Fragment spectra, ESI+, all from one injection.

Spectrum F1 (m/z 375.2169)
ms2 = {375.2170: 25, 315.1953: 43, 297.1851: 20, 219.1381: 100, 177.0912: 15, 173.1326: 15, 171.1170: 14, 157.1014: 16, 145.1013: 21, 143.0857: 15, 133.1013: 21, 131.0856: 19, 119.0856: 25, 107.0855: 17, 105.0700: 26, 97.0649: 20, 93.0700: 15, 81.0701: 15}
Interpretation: Ion formula C22H31O5+; adduct and structure open. (p = 1.00). RT = 540 s.
Assigned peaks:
81.0701 C6H9+
93.0700 C7H9+
97.0649 C6H9O+
105.0700 C8H9+
107.0855 C8H11+
119.0856 C9H11+
131.0856 C10H11+
133.1013 C10H13+
143.0857 C11H11+
145.1013 C11H13+
157.1014 C12H13+
171.1170 C13H15+
173.1326 C13H17+
177.0912 C11H13O2+
219.1381 C14H19O2+
297.1851 C20H25O2+
315.1953 C20H27O3+
375.2170 precursor

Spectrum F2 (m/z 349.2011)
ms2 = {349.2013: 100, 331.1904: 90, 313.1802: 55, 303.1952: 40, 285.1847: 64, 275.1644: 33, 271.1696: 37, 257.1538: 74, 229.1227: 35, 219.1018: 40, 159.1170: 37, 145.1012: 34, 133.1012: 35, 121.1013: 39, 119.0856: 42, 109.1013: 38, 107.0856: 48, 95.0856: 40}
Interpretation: Likely formula C20H28O5 ([M+H]+, ion C20H29O5+). (p = 0.77). RT = 540 s.
Assigned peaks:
95.0856 C7H11+
107.0856 C8H11+
109.1013 C8H13+
119.0856 C9H11+
121.1013 C9H13+
133.1012 C10H13+
145.1012 C11H13+
159.1170 C12H15+
219.1018 C13H15O3+
229.1227 C15H17O2+
257.1538 C17H21O2+
271.1696 C18H23O2+
275.1644 C17H23O3+
285.1847 C19H25O2+
303.1952 C19H27O3+
313.1802 C20H25O3+
331.1904 C20H27O4+
349.2013 precursor

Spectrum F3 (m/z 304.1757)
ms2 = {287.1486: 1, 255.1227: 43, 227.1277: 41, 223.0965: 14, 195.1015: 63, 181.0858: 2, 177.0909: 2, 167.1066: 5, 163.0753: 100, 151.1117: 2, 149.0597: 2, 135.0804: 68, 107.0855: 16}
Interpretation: Ion formula C14H26NO6+; adduct and structure open. (p = 1.00). RT = 540 s.
Assigned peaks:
107.0855 C8H11+
135.0804 C9H11O+
163.0753 C10H11O2+
167.1066 C10H15O2+
195.1015 C11H15O3+
223.0965 C12H15O4+
227.1277 C12H19O4+
255.1227 C13H19O5+

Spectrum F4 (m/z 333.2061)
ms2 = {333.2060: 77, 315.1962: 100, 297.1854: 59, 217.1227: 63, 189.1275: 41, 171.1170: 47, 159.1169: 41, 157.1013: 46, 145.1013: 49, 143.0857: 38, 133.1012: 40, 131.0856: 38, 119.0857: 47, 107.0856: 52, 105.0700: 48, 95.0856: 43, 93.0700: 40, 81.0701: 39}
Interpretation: Ion formula C20H29O4+; adduct and structure open. (p = 1.00). RT = 541 s.
Assigned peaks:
81.0701 C6H9+
93.0700 C7H9+
95.0856 C7H11+
105.0700 C8H9+
107.0856 C8H11+
119.0857 C9H11+
131.0856 C10H11+
133.1012 C10H13+
143.0857 C11H11+
145.1013 C11H13+
157.1013 C12H13+
159.1169 C12H15+
171.1170 C13H15+
189.1275 C13H17O+
217.1227 C14H17O2+
297.1854 C20H25O2+
315.1962 C20H27O3+
333.2060 precursor

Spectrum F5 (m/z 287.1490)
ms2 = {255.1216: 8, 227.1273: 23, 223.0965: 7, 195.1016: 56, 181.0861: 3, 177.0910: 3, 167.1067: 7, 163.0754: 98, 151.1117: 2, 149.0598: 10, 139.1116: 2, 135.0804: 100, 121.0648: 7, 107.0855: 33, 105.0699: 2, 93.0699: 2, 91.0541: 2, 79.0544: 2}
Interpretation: Likely formula C14H22O6 ([M+H]+, ion C14H23O6+). (p = 0.98). RT = 542 s.
Assigned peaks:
107.0855 C8H11+
121.0648 C8H9O+
135.0804 C9H11O+
149.0598 C9H9O2+
167.1067 C10H15O2+
195.1016 C11H15O3+
223.0965 C12H15O4+
227.1273 C12H19O4+

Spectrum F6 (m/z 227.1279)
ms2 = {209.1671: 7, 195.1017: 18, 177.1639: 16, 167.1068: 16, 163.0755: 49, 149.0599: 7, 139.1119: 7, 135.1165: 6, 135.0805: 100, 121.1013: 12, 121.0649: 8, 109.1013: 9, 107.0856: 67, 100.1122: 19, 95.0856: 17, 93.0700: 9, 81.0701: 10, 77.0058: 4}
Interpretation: Likely formula C12H18O4 ([M+H]+, ion C12H19O4+). (p = 0.90). RT = 543 s.
Assigned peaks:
81.0701 C6H9+
93.0700 C7H9+
95.0856 C7H11+
107.0856 C8H11+
109.1013 C8H13+
121.0649 C8H9O+
121.1013 C9H13+
135.0805 C9H11O+
135.1165 C10H15+
139.1119 C9H15O+
149.0599 C9H9O2+
163.0755 C10H11O2+
167.1068 C10H15O2+
195.1017 C11H15O3+

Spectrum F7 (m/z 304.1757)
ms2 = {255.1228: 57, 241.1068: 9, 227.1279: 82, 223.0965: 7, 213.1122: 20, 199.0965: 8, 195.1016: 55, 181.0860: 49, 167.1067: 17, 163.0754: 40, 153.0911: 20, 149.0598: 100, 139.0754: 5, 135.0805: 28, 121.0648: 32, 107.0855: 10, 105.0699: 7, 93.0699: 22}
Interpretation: Likely formula C14H22O6 ([M+NH4]+, ion C14H26NO6+). (p = 1.00). RT = 546 s.
Assigned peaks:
93.0699 C7H9+
105.0699 C8H9+
107.0855 C8H11+
121.0648 C8H9O+
135.0805 C9H11O+
139.0754 C8H11O2+
149.0598 C9H9O2+
153.0911 C9H13O2+
163.0754 C10H11O2+
167.1067 C10H15O2+
195.1016 C11H15O3+
199.0965 C10H15O4+
213.1122 C11H17O4+
223.0965 C12H15O4+
227.1279 C12H19O4+
241.1068 C12H17O5+
255.1228 C13H19O5+

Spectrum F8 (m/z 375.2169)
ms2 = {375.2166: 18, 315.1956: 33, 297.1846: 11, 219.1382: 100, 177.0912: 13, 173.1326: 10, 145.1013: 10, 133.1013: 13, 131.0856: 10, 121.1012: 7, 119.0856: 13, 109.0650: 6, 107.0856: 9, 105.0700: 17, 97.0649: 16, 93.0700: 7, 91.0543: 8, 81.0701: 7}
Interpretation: Ion formula C22H31O5+; adduct and structure open. (p = 1.00). RT = 546 s.
Assigned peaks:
81.0701 C6H9+
91.0543 C7H7+
93.0700 C7H9+
97.0649 C6H9O+
105.0700 C8H9+
107.0856 C8H11+
109.0650 C7H9O+
119.0856 C9H11+
121.1012 C9H13+
131.0856 C10H11+
133.1013 C10H13+
145.1013 C11H13+
173.1326 C13H17+
177.0912 C11H13O2+
219.1382 C14H19O2+
297.1846 C20H25O2+
315.1956 C20H27O3+
375.2166 precursor

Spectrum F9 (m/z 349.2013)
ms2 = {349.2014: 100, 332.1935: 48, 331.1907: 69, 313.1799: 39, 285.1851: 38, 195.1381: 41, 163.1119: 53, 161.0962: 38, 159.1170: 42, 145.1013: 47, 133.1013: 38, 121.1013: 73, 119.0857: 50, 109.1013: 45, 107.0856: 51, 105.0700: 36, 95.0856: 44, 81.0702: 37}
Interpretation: Ion formula C20H29O5+; adduct and structure open. (p = 1.00). RT = 547 s.
Assigned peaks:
81.0702 C6H9+
95.0856 C7H11+
105.0700 C8H9+
107.0856 C8H11+
109.1013 C8H13+
119.0857 C9H11+
121.1013 C9H13+
133.1013 C10H13+
145.1013 C11H13+
159.1170 C12H15+
161.0962 C11H13O+
163.1119 C11H15O+
195.1381 C12H19O2+
285.1851 C19H25O2+
313.1799 C20H25O3+
331.1907 C20H27O4+
349.2014 precursor

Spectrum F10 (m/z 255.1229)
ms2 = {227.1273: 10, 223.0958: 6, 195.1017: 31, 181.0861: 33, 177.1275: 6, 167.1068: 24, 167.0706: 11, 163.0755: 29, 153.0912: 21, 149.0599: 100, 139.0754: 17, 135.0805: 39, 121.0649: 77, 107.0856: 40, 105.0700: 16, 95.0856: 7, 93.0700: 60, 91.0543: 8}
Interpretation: Ion formula C13H19O5+; adduct and structure open. (p = 1.00). RT = 547 s.
Assigned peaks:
91.0543 C7H7+
93.0700 C7H9+
95.0856 C7H11+
105.0700 C8H9+
107.0856 C8H11+
121.0649 C8H9O+
135.0805 C9H11O+
139.0754 C8H11O2+
149.0599 C9H9O2+
153.0912 C9H13O2+
163.0755 C10H11O2+
167.0706 C9H11O3+
167.1068 C10H15O2+
177.1275 C12H17O+
181.0861 C10H13O3+
195.1017 C11H15O3+
223.0958 C12H15O4+
227.1273 C12H19O4+

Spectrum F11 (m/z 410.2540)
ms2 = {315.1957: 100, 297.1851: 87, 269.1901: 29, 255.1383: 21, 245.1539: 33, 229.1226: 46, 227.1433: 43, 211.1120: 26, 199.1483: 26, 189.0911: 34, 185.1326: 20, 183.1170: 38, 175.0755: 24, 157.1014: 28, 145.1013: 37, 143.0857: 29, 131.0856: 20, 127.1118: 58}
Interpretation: Likely formula C22H32O6 ([M+NH4]+, ion C22H36NO6+). (p = 1.00). RT = 547 s.
Assigned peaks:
127.1118 C8H15O+
131.0856 C10H11+
143.0857 C11H11+
145.1013 C11H13+
157.1014 C12H13+
175.0755 C11H11O2+
183.1170 C14H15+
185.1326 C14H17+
189.0911 C12H13O2+
199.1483 C15H19+
211.1120 C15H15O+
245.1539 C16H21O2+
269.1901 C19H25O+
297.1851 C20H25O2+
315.1957 C20H27O3+

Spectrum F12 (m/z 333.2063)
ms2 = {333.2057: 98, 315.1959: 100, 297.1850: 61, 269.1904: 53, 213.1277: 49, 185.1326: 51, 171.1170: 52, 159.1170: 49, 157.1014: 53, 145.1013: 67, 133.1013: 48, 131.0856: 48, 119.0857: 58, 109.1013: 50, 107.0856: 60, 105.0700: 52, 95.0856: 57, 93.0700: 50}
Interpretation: Likely formula C20H28O4 ([M+H]+, ion C20H29O4+). (p = 0.82). RT = 548 s.
Assigned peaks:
93.0700 C7H9+
95.0856 C7H11+
105.0700 C8H9+
107.0856 C8H11+
109.1013 C8H13+
119.0857 C9H11+
131.0856 C10H11+
133.1013 C10H13+
145.1013 C11H13+
157.1014 C12H13+
159.1170 C12H15+
171.1170 C13H15+
185.1326 C14H17+
213.1277 C15H17O+
269.1904 C19H25O+
297.1850 C20H25O2+
315.1959 C20H27O3+
333.2057 precursor

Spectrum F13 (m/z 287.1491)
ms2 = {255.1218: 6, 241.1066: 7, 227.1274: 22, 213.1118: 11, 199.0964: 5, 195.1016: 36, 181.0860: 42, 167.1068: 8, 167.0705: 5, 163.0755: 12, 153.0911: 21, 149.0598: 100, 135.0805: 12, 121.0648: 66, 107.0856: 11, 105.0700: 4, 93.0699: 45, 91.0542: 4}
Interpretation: Likely formula C14H22O6 ([M+H]+, ion C14H23O6+). (p = 0.96). RT = 549 s.
Assigned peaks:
91.0542 C7H7+
93.0699 C7H9+
105.0700 C8H9+
107.0856 C8H11+
121.0648 C8H9O+
135.0805 C9H11O+
149.0598 C9H9O2+
153.0911 C9H13O2+
167.0705 C9H11O3+
167.1068 C10H15O2+
181.0860 C10H13O3+
195.1016 C11H15O3+
199.0964 C10H15O4+
213.1118 C11H17O4+
227.1274 C12H19O4+
241.1066 C12H17O5+

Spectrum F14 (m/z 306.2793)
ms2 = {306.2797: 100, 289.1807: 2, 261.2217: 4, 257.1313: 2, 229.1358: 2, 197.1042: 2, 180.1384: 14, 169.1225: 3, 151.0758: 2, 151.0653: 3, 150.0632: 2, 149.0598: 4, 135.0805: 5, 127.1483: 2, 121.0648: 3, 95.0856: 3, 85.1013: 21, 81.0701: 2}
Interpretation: Ion formula C20H36NO+; adduct and structure open. (p = 0.91). RT = 550 s.
Assigned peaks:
81.0701 C6H9+
85.1013 C6H13+
95.0856 C7H11+
121.0648 C8H9O+
127.1483 C9H19+
135.0805 C9H11O+
180.1384 C11H18NO+
261.2217 C18H29O+
306.2797 precursor

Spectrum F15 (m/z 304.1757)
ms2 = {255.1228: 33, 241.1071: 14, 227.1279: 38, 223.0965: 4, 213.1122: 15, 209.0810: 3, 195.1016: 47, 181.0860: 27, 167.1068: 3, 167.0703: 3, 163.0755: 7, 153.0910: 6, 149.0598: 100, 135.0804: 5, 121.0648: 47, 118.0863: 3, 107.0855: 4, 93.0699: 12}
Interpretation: Ion formula C14H26NO6+; adduct and structure open. (p = 1.00). RT = 552 s.
Assigned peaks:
93.0699 C7H9+
121.0648 C8H9O+
135.0804 C9H11O+
149.0598 C9H9O2+
153.0910 C9H13O2+
163.0755 C10H11O2+
195.1016 C11H15O3+
213.1122 C11H17O4+
223.0965 C12H15O4+
227.1279 C12H19O4+
241.1071 C12H17O5+
255.1228 C13H19O5+

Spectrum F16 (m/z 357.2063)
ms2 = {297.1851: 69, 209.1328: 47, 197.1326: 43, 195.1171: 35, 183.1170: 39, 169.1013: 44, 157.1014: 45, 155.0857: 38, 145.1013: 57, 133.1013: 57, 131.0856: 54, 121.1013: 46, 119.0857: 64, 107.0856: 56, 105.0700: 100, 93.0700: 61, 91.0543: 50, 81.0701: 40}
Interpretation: Ion formula C22H29O4+; adduct and structure open. (p = 1.00). RT = 552 s.
Assigned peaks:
81.0701 C6H9+
91.0543 C7H7+
93.0700 C7H9+
105.0700 C8H9+
107.0856 C8H11+
119.0857 C9H11+
121.1013 C9H13+
131.0856 C10H11+
133.1013 C10H13+
145.1013 C11H13+
155.0857 C12H11+
157.1014 C12H13+
169.1013 C13H13+
183.1170 C14H15+
195.1171 C15H15+
197.1326 C15H17+
209.1328 C16H17+
297.1851 C20H25O2+

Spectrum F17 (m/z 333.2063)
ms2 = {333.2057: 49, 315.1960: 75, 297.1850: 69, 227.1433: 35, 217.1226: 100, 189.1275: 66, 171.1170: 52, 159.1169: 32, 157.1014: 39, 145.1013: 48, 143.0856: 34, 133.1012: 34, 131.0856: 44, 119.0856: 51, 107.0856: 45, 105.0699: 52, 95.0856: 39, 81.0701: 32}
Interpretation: Ion formula C20H29O4+; adduct and structure open. (p = 0.99). RT = 554 s.
Assigned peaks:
81.0701 C6H9+
95.0856 C7H11+
105.0699 C8H9+
107.0856 C8H11+
119.0856 C9H11+
131.0856 C10H11+
133.1012 C10H13+
143.0856 C11H11+
145.1013 C11H13+
157.1014 C12H13+
159.1169 C12H15+
171.1170 C13H15+
189.1275 C13H17O+
217.1226 C14H17O2+
227.1433 C16H19O+
297.1850 C20H25O2+
315.1960 C20H27O3+
333.2057 precursor

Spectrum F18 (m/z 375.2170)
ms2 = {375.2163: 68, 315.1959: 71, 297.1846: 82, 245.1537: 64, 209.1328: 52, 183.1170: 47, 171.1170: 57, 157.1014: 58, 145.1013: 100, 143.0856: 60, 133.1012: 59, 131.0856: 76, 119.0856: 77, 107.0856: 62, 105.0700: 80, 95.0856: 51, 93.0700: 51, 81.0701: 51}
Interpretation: Ion formula C22H31O5+; adduct and structure open. (p = 1.00). RT = 555 s.
Assigned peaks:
81.0701 C6H9+
93.0700 C7H9+
95.0856 C7H11+
105.0700 C8H9+
107.0856 C8H11+
119.0856 C9H11+
131.0856 C10H11+
133.1012 C10H13+
143.0856 C11H11+
145.1013 C11H13+
157.1014 C12H13+
171.1170 C13H15+
183.1170 C14H15+
209.1328 C16H17+
245.1537 C16H21O2+
297.1846 C20H25O2+
315.1959 C20H27O3+
375.2163 precursor

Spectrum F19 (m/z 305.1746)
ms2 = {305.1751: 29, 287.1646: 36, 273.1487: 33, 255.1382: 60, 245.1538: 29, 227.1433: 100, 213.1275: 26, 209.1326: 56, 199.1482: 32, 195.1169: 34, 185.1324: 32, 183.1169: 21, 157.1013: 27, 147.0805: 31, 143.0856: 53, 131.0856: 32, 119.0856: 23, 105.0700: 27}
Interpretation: Ion formula C18H25O4+; adduct and structure open. (p = 1.00). RT = 558 s.
Assigned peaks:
105.0700 C8H9+
119.0856 C9H11+
131.0856 C10H11+
143.0856 C11H11+
147.0805 C10H11O+
157.1013 C12H13+
183.1169 C14H15+
185.1324 C14H17+
195.1169 C15H15+
199.1482 C15H19+
209.1326 C16H17+
213.1275 C15H17O+
227.1433 C16H19O+
245.1538 C16H21O2+
255.1382 C17H19O2+
273.1487 C17H21O3+
287.1646 C18H23O3+
305.1751 precursor

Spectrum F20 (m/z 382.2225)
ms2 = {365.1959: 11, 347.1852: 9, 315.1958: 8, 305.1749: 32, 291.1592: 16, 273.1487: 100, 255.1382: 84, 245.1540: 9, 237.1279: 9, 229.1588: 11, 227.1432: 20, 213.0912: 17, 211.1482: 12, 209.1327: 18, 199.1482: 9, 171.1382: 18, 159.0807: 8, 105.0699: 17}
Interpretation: Likely formula C20H28O6 ([M+NH4]+, ion C20H32NO6+). (p = 0.98). RT = 559 s.
Assigned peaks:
105.0699 C8H9+
159.0807 C11H11O+
171.1382 C10H19O2+
199.1482 C15H19+
209.1327 C16H17+
229.1588 C16H21O+
237.1279 C17H17O+
245.1540 C16H21O2+
255.1382 C17H19O2+
273.1487 C17H21O3+
291.1592 C17H23O4+
305.1749 C18H25O4+
347.1852 C20H27O5+
365.1959 C20H29O6+

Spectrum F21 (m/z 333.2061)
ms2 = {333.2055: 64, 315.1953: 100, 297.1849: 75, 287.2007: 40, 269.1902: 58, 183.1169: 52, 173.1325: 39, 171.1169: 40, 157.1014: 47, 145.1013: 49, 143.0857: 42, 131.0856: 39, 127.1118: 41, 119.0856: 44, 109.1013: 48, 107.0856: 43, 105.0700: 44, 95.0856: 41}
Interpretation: Ion formula C20H29O4+; adduct and structure open. (p = 1.00). RT = 561 s.
Assigned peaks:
95.0856 C7H11+
105.0700 C8H9+
107.0856 C8H11+
109.1013 C8H13+
119.0856 C9H11+
127.1118 C8H15O+
131.0856 C10H11+
143.0857 C11H11+
145.1013 C11H13+
157.1014 C12H13+
171.1169 C13H15+
173.1325 C13H17+
183.1169 C14H15+
269.1902 C19H25O+
287.2007 C19H27O2+
297.1849 C20H25O2+
315.1953 C20H27O3+
333.2055 precursor

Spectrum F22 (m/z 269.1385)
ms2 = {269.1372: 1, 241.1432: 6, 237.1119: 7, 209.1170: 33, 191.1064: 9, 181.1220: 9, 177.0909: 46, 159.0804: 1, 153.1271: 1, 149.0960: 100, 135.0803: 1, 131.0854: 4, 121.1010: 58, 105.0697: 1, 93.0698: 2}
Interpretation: Ion formula C14H21O5+; adduct and structure open. (p = 1.00). RT = 561 s.
Assigned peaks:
121.1010 C9H13+
149.0960 C10H13O+
177.0909 C11H13O2+
181.1220 C11H17O2+
191.1064 C12H15O2+
209.1170 C12H17O3+
237.1119 C13H17O4+
241.1432 C13H21O4+
269.1372 precursor

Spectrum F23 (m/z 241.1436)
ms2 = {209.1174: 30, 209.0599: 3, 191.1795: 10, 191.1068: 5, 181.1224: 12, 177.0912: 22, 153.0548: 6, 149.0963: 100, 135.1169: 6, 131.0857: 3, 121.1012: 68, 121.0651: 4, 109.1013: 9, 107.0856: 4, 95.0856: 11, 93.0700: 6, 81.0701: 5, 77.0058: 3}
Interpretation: Likely formula C13H20O4 ([M+H]+, ion C13H21O4+). (p = 0.93). RT = 562 s.
Assigned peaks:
81.0701 C6H9+
93.0700 C7H9+
95.0856 C7H11+
109.1013 C8H13+
121.1012 C9H13+
135.1169 C10H15+
149.0963 C10H13O+
153.0548 C8H9O3+
177.0912 C11H13O2+
181.1224 C11H17O2+
191.1068 C12H15O2+
209.1174 C12H17O3+

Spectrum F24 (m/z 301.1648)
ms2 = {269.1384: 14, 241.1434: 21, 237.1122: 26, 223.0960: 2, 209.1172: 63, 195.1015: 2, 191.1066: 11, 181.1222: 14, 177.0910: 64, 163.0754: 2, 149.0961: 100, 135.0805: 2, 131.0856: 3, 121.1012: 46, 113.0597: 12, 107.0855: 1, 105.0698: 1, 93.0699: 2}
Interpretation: Likely formula C15H24O6 ([M+H]+, ion C15H25O6+). (p = 0.97). RT = 563 s.
Assigned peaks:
113.0597 C6H9O2+
121.1012 C9H13+
149.0961 C10H13O+
181.1222 C11H17O2+
191.1066 C12H15O2+
209.1172 C12H17O3+
237.1122 C13H17O4+
241.1434 C13H21O4+
269.1384 C14H21O5+

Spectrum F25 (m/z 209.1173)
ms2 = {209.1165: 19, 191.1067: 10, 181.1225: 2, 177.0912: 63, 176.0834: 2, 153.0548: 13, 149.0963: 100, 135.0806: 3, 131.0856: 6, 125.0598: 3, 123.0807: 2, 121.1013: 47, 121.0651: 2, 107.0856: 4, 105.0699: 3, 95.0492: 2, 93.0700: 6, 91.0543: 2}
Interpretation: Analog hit: Vanylglycol | COc1cc(C(O)CO)ccc1O | [M+H-H2O]+ | delta +42.0470 | +C3H6. Ion formula C12H17O3+. The formula is firmer than the structure. Co-elutes with F22, which gives this ion as a fragment: possibly formed in the source. RT = 563 s.
Assigned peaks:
91.0543 C7H7+
95.0492 C6H7O+
121.0651 C8H9O+
121.1013 C9H13+
125.0598 C7H9O2+
135.0806 C9H11O+
149.0963 C10H13O+
153.0548 C8H9O3+
177.0912 C11H13O2+
191.1067 C12H15O2+
209.1165 precursor

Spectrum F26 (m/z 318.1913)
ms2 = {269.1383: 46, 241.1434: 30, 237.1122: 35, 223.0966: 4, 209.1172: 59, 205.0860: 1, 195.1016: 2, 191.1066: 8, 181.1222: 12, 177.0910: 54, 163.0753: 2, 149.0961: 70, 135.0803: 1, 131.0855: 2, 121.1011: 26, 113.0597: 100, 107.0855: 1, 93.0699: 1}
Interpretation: Likely formula C15H24O6 ([M+NH4]+, ion C15H28NO6+). (p = 0.99). RT = 563 s.
Assigned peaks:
113.0597 C6H9O2+
121.1011 C9H13+
149.0961 C10H13O+
181.1222 C11H17O2+
191.1066 C12H15O2+
209.1172 C12H17O3+
237.1122 C13H17O4+
241.1434 C13H21O4+
269.1383 C14H21O5+

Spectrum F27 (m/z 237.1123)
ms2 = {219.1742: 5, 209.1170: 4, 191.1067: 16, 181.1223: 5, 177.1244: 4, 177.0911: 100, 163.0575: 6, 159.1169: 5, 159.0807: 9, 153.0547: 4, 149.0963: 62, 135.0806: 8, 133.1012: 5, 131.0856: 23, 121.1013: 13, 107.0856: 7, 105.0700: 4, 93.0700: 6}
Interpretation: Ion formula C13H17O4+; adduct and structure open. (p = 1.00). RT = 563 s.
Assigned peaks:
93.0700 C7H9+
105.0700 C8H9+
107.0856 C8H11+
121.1013 C9H13+
131.0856 C10H11+
133.1012 C10H13+
135.0806 C9H11O+
149.0963 C10H13O+
153.0547 C8H9O3+
159.0807 C11H11O+
159.1169 C12H15+
177.0911 C11H13O2+
181.1223 C11H17O2+
191.1067 C12H15O2+
209.1170 C12H17O3+

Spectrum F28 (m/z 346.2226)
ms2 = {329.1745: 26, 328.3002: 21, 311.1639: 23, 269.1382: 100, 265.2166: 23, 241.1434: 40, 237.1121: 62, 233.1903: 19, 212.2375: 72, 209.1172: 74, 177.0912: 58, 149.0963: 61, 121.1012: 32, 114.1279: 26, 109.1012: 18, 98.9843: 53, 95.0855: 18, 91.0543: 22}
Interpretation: Ion formula C17H32NO6+; adduct and structure open. (p = 0.97). RT = 564 s.
Assigned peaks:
91.0543 C7H7+
95.0855 C7H11+
109.1012 C8H13+
121.1012 C9H13+
149.0963 C10H13O+
177.0912 C11H13O2+
212.2375 C14H30N+
233.1903 C16H25O+
241.1434 C13H21O4+
269.1382 C14H21O5+

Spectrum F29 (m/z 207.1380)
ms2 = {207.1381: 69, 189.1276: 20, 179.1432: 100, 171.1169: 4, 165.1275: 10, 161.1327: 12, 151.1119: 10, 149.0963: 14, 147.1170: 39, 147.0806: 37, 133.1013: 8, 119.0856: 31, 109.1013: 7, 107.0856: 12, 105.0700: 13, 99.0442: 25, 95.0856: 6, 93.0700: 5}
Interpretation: Ion formula C13H19O2+; adduct and structure open. (p = 1.00). RT = 565 s.
Assigned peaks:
93.0700 C7H9+
95.0856 C7H11+
99.0442 C5H7O2+
105.0700 C8H9+
107.0856 C8H11+
109.1013 C8H13+
119.0856 C9H11+
133.1013 C10H13+
147.0806 C10H11O+
147.1170 C11H15+
149.0963 C10H13O+
151.1119 C10H15O+
161.1327 C12H17+
165.1275 C11H17O+
171.1169 C13H15+
179.1432 C12H19O+
189.1276 C13H17O+
207.1381 precursor

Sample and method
Source given for the study: environmental samples
Mass spectrometer: Q Exactive
Study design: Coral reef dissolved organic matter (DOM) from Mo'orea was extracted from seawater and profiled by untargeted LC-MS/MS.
Method: Q Exactive LC-MS/MS, PPL extract
Material: seawater DOM (PPL extract)
Setting: coral reef, Mo'orea
Study: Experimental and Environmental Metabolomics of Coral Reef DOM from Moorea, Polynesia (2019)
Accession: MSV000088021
